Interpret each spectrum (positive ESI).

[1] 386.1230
386.123 97 C20H20NO7+ precursor
369.097 9 C20H17O7+ (loss of NH3)
340.118 13 C19H18NO5+ (loss of CH2O2)
323.090 7 C19H15O5+ (loss of CH5NO2)
266.066 100 C12H12NO6+
249.039 14 C12H9O6+
231.028 9 C12H7O5+
223.060 11 C11H11O5+
222.076 7 C11H12NO4+
220.061 33 C11H10NO4+
205.049 20 C11H9O4+
204.065 9 C11H10NO3+
203.034 13 C11H7O4+
180.101 7 C10H14NO2+
179.034 11 C9H7O4+
177.018 13 C9H5O4+
147.044 22 C9H7O2+
120.081 14 C8H10N+
114.055 30 C5H8NO2+
86.096 16 C5H12N+
70.065 14 C4H8N+
68.050 8 C4H6N+
Best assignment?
The ion is C20H20NO7+. Class: Flavonoids. Observed at 3.2 min.

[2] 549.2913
434.228 3
385.139 2
287.159 41 C13H23N2O5+
264.142 5
263.139 58 C14H19N2O3+
260.167 2
259.165 66 C12H23N2O4+
241.155 2
213.160 2
205.046 3
188.110 2
187.107 11 C8H15N2O3+
159.092 3
146.081 100 C6H12NO3+
136.076 15 C8H10NO+
120.081 48 C8H10N+
116.071 63 C5H10NO2+
100.076 35 C5H10NO+
86.097 35 C5H12N+
84.081 3
72.081 7 C4H10N+
70.065 28 C4H8N+
Which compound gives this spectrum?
The ion is C27H41N4O8+. Class: Carboxylic acids and derivatives. Observed at 3.2 min.

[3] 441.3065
441.306 16 C22H41N4O5+ precursor
328.223 26 C16H30N3O4+
310.211 12 C16H28N3O3+
231.170 11 C11H23N2O3+
211.144 39 C11H19N2O2+
197.128 35 C10H17N2O2+
183.149 34 C10H19N2O+
177.054 2
170.137 2
169.133 60 C9H17N2O+
136.075 4
126.055 3 C6H8NO2+
120.081 6
98.060 6 C5H8NO+
86.096 26 C5H12N+
84.081 2 C5H10N+
72.081 40 C4H10N+
71.069 2
70.065 100 C4H8N+
Annotation?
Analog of diprotin A (CCC(C)C(N)C(=O)N1CCCC1C(=O)NC(C(=O)O)C(C)CC); mass difference +99.0684, +C5H9NO. So [M+H]+ of C22H40N4O5. The formula is firmer than the structure. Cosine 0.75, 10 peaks. Observed at 3.2 min.

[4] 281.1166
281.117 100 C18H17O3+ precursor
264.110 3
263.106 37 C18H15O2+ (loss of H2O)
239.106 10 C16H15O2+ (loss of C2H2O)
235.112 4 C17H15O+ (loss of CH2O2)
221.096 3
188.079 2
187.075 33 C12H11O2+ (loss of C6H6O)
175.075 2
161.060 21 C10H9O2+
159.080 4 C11H11O+
145.065 19 C10H9O+
133.065 28 C9H9O+
108.052 3
107.049 88 C7H7O+
Best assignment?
The ion is C18H17O3+. Observed at 3.3 min.

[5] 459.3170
441.306 3
328.223 9 C16H30N3O4+
249.071 3
248.066 18
234.153 3
233.150 48 C10H21N2O4+
227.175 19 C12H23N2O2+
215.139 12 C10H19N2O3+
200.184 4
199.180 46 C11H23N2O+
197.129 3
187.144 13 C9H19N2O2+
169.134 3
162.113 11 C7H16NO3+
137.043 8
136.039 50 C7H6NO2+
132.102 11 C6H14NO2+
87.100 3
86.097 100 C5H12N+
74.060 29 C3H8NO+
72.081 3
70.065 3
Annotation?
Ion C22H43N4O6+, likely [M+H]+ of C22H42N4O6; structure open. Observed at 3.3 min.

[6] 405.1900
355.153 4
323.129 2
193.086 23 C11H13O3+
187.075 3
181.086 5 C10H13O3+
179.070 4
177.091 2
168.074 4
167.070 100 C9H11O3+
163.075 19 C10H11O2+
161.060 9 C10H9O2+
151.076 4
147.044 3
137.060 2
133.065 4 C9H9O+
131.049 8 C9H7O+
121.065 2
107.049 6 C7H7O+
105.070 2
86.096 2
What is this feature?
The ion is C22H29O7+. Observed at 3.3 min.

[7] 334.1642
307.190 4
289.181 4
282.120 12
281.117 100 C18H17O3+ (loss of 2 H2O + NH3)
271.169 14
263.106 21 C18H15O2+ (loss of H9NO3)
205.086 13 C12H13O3+
187.075 26 C12H11O2+
179.070 4
162.055 12 C9H8NO2+
161.060 5 C10H9O2+
153.091 6 C9H13O2+
145.065 10 C10H9O+
137.096 4 C9H13O+
133.065 55 C9H9O+
119.085 6 C9H11+
109.101 9 C8H13+
107.049 33 C7H7O+
105.070 6 C8H9+
95.086 6 C7H11+
93.070 6 C7H9+
81.070 6 C6H9+
Annotation?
Ion C18H24NO5+, likely [M+NH4]+ of C18H20O5; structure open. Observed at 3.3 min.

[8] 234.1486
234.149 100 C14H20NO2+ precursor
217.142 2
216.138 25 C14H18NO+ (loss of H2O)
204.102 2 C12H14NO2+ (loss of C2H6)
201.114 2
193.141 2
192.138 26 C12H18NO+ (loss of C2H2O)
192.102 4 C11H14NO2+ (loss of C3H6)
191.130 2
190.122 3 C12H16NO+ (loss of C2H4O)
188.107 5 C12H14NO+ (loss of C2H6O)
178.123 2 C11H16NO+ (loss of C3H4O)
176.107 22 C11H14NO+ (loss of C3H6O)
164.107 3 C10H14NO+ (loss of C4H6O)
163.099 3 C10H13NO+•
162.091 2 C10H12NO+ (loss of C4H8O)
150.091 5 C9H12NO+ (loss of C5H8O)
148.076 23 C9H10NO+ (loss of C5H10O)
147.068 3 C9H9NO+•
137.083 3 C8H11NO+•
120.081 3 C8H10N+
59.050 8 C3H7O+
Identity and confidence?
The ion is C14H20NO2+. Observed at 3.3 min.

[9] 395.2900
395.291 95 C22H39N2O4+ precursor
377.279 72 C22H37N2O3+ (loss of H2O)
360.255 16
359.268 23 C22H35N2O2+ (loss of 2 H2O)
342.242 8 C22H32NO2+ (loss of 2 H2O + NH3)
271.120 16
243.174 8
234.149 30 C14H20NO2+
149.133 8 C11H17+
133.101 9 C10H13+
121.101 8 C9H13+
120.081 7 C8H10N+
119.086 8 C9H11+
107.085 16 C8H11+
95.086 15 C7H11+
93.070 22 C7H9+
86.097 19 C5H12N+
84.081 8 C5H10N+
81.070 19 C6H9+
79.054 9 C6H7+
72.081 100 C4H10N+
70.065 53 C4H8N+
Identity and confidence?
The ion is C22H39N2O4+. Observed at 3.3 min.

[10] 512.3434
371.124 2
328.224 4
253.191 2
216.143 4
215.139 100 C10H19N2O3+
185.128 13 C9H17N2O2+
169.133 3
157.134 7 C8H17N2O+
138.055 3
120.081 2
86.096 42 C5H12N+
70.065 52 C4H8N+
Identity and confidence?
Ion C25H46N5O6+, likely [M+H]+ of C25H45N5O6; structure open. Class: Polypeptides. Observed at 3.3 min.

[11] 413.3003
413.301 43 C22H41N2O5+ precursor
396.293 11
395.290 100 C22H39N2O4+ (loss of H2O)
395.241 19
377.280 26 C22H37N2O3+ (loss of 2 H2O)
360.254 16 C22H34NO3+ (loss of 2 H2O + NH3)
359.268 23 C22H35N2O2+ (loss of 3 H2O)
355.209 11
342.243 11 C22H32NO2+ (loss of H9NO3)
289.180 16
272.139 6
271.169 15
201.091 8 C13H13O2+
156.077 31
120.081 50 C8H10N+
116.071 14 C5H10NO2+
110.071 22
86.097 29 C5H12N+
84.081 10 C5H10N+
81.070 10 C6H9+
72.081 71 C4H10N+
70.065 55 C4H8N+
What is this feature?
Ion C22H41N2O5+, likely [M+H]+ of C22H40N2O5; structure open. Observed at 3.3 min.
Chance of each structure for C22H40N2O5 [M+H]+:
CCCCCC(O)C=CC1OC(O)CC(O)C1CC=CCC(=O)NCCCCN (in silico), p=0.09
CCCCCC(O)C=CC1C(O)CC(O)C1CC(=O)CCC(=O)NCCCCN (in silico), p=0.05
none of these, p=0.86

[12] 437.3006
422.181 8
309.225 4
308.221 86 C18H30NO3+
290.211 23 C18H28NO2+
130.086 32 C6H12NO2+
86.096 25 C5H12N+
84.081 100 C5H10N+
72.081 18 C4H10N+
70.065 15 C4H8N+
What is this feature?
Formula C24H40N2O5 ([M+H]+), rings plus double bonds: 6. No structure assigned. Observed at 3.3 min.

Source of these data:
Species: Homo sapiens
Acquired on: Q Exactive
Preparation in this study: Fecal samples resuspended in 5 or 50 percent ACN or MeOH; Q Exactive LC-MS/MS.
Material: feces
Extract: 50% methanol
Project: Fecal characterization test dataset
